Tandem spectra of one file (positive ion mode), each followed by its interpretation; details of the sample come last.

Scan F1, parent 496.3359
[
86.0900 3
98.9798 23
104.1044 18
105.0752 2
124.9980 82 (C2H6O4P+)
184.0784 24
185.0790 2
258.1139 2
313.2695 6
478.3305 14 (C24H49NO6P+ (H2O lost))
479.3246 2
494.5422 2
496.3375 100 (C24H51NO7P+ precursor)
]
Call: Composition C24H51NO7P+; not identified further. RT = 579 s

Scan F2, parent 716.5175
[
95.0811 3
306.2790 3
573.4951 12 (C34H70O4P+ (C5H5NO4 lost))
574.4879 4
575.5014 100 (C37H67O4+ (C2H8NO4P lost))
576.5049 43
577.5051 10
716.5266 10 (C39H75NO8P+ precursor)
]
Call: Fragments are those of a phosphatidylethanolamine. Mass fits PE 34:2, C39H74NO8P, as [M+H]+. RT = 594 s

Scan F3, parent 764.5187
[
95.0809 3
385.2823 2
436.2800 2
518.3177 2
623.5004 100 (C41H67O4+ (C2H8NO4P lost))
624.1403 2
624.5022 52
625.5156 25 (C41H69O4+ (C2H6NO4P lost))
626.5201 15
762.5131 2
764.5193 14
]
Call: [M+H]+ of PE 38:6, C43H74NO8P (rule-based lipid annotation). RT = 597 s

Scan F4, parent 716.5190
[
95.0812 5
306.2923 2
313.2674 3
573.4905 11
574.4849 9
575.5004 100 (C37H67O4+ (C2H8NO4P lost))
576.5037 45
577.5023 10
714.4745 2
716.5166 11 (C39H75NO8P+ precursor)
]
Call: PE 34:2, C39H74NO8P, [M+H]+; phosphatidylethanolamine by its class-specific fragments. RT = 597 s

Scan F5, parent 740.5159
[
95.0793 2
107.0809 4
306.2833 3
313.2648 5
330.2718 5
597.4518 3
599.5035 100 (C39H67O4+ (C2H8NO4P lost))
600.5040 58 (C35H71NO4P+ (C6H4O4 lost))
601.5115 29
602.5306 8
720.4467 4
738.4918 7
740.5112 17 (C41H75NO8P+ precursor)
]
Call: Fragments are those of a phosphatidylethanolamine. Mass fits PE 36:4, C41H74NO8P, as [M+H]+. Sum composition; the individual chains are not resolved. RT = 601 s

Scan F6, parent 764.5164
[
105.0675 3
313.2708 3
354.2686 2
623.5009 100 (C41H67O4+ (C2H8NO4P lost))
624.5067 53 (C37H71NO4P+ (C6H4O4 lost))
625.5133 31 (C41H69O4+ (C2H6NO4P lost))
626.5211 12
764.5197 20 (C43H75NO8P+ precursor)
]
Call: Fragments are those of a phosphatidylethanolamine. Mass fits PE 38:6, C43H74NO8P, as [M+H]+. RT = 630 s

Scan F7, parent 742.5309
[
105.0673 4
107.0822 2
109.0954 5
306.2864 3
313.2725 7 (C19H37O3+)
454.2922 2
547.3340 2
558.5175 2
597.4587 2
599.4974 60 (C39H67O4+ (C2H10NO4P lost))
599.6810 3
600.5100 30 (C35H71NO4P+ (C6H6O4 lost))
601.5170 100 (C39H69O4+ (C2H8NO4P lost))
602.5217 38
603.5339 9 (C39H71O4+ (C2H6NO4P lost))
604.5812 2
647.2184 2
682.4693 6
721.4620 2
722.4626 3
740.5098 14
]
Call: Lipid: PE 36:3 (C41H76NO8P, [M+H]+). RT = 631 s

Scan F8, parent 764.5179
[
93.0593 2
95.0733 2
107.0819 3
131.0869 2
313.2669 4
346.0054 3
354.2656 3
623.5017 100 (C41H67O4+ (C2H8NO4P lost))
624.5032 40
625.5119 62
626.5165 19
627.5222 4
762.5356 2
764.5153 26 (C43H75NO8P+ precursor)
]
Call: phosphatidylethanolamine; PE 38:6; C43H74NO8P; [M+H]+. RT = 660 s

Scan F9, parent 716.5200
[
91.0500 2
97.1041 2
306.2823 4
454.2831 3
503.3051 15
504.2953 2
573.4824 5 (C37H65O4+ (C2H10NO4P lost))
574.4843 4
575.5041 100 (C37H67O4+ (C2H8NO4P lost))
576.5035 43
577.5056 10
592.3399 2
700.5569 2
703.5705 8
704.5697 3
716.5278 26
]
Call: PE 34:2, C39H74NO8P, [M+H]+; phosphatidylethanolamine by its class-specific fragments. RT = 661 s

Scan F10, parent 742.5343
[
91.0506 2
95.0798 4
96.0820 2
109.1000 3
111.0303 2
306.2806 2
313.3087 3
350.9929 2
480.2812 3
526.3553 3
599.4921 27
600.5050 19 (C35H71NO4P+ (C6H6O4 lost))
601.5174 100 (C39H69O4+ (C2H8NO4P lost))
602.5185 58
603.5254 12
604.5278 3
622.1951 2
682.4424 4
725.5366 2
740.5140 6
742.5418 17 (C41H77NO8P+ precursor)
]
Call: Fragments are those of a phosphatidylethanolamine. Mass fits PE 36:3, C41H76NO8P, as [M+H]+. RT = 662 s

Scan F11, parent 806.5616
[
95.0793 25
103.0611 15
184.0711 14 (C5H15NO4P+)
280.2749 12
289.3300 11
435.2737 8
481.2900 8 (C23H46O8P+)
502.4844 14
509.4128 14
535.4833 11
557.0192 5
667.6936 6
732.3692 5
790.6691 6
792.5989 16
803.1644 7
804.0846 5
804.4147 3
806.5654 100 (C46H81NO8P+ precursor)
]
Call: [M+H]+ of PC 38:6, C46H80NO8P (rule-based lipid annotation). Only the total of carbons and double bonds is known. RT = 662 s

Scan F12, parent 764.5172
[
93.0686 2
109.1011 4
117.0663 4
119.0855 4 (C9H11+)
623.5007 100 (C41H67O4+ (C2H8NO4P lost))
624.5035 44
624.7690 2
625.5153 59 (C41H69O4+ (C2H6NO4P lost))
626.5195 18
627.5290 5 (C41H71O4+ (C2H4NO4P lost))
764.5201 24 (C43H75NO8P+ precursor)
]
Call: [M+H]+ of PE 38:6, C43H74NO8P (rule-based lipid annotation). RT = 663 s

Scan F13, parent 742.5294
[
95.0767 4
97.0931 3
109.0979 6
273.1805 4
306.3125 3
308.2893 4
330.2823 8
337.2621 3
340.2766 4
383.2451 3
385.1779 3
454.3044 3
480.3197 3
485.1851 3
542.4843 4
572.3988 3
586.4225 3
594.4356 3
599.5012 67 (C39H67O4+ (C2H10NO4P lost))
600.5023 24
600.8765 3
601.0183 4
601.5114 100
602.0616 4
602.5247 41 (C35H73NO4P+ (C6H4O4 lost))
603.5204 12
677.2601 3
677.5564 3
682.4622 8
683.0054 3
711.4629 3
723.4430 4
739.1287 3
739.4848 8
740.4994 16
742.5323 30 (C41H77NO8P+ precursor)
]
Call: phosphatidylethanolamine; PE 36:3; C41H76NO8P; [M+H]+. RT = 676 s

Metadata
Sample origin: Homo sapiens
MS platform: micrOTOF-Q II
Study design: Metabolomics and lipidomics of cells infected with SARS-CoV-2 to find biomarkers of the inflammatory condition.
Sample metadata: method: HPLC-MS, micrOTOF-Q II
Title: Study on the metabolomics and lipidomics approach of cells infected by SARS-CoV-2 virus (Brazil)
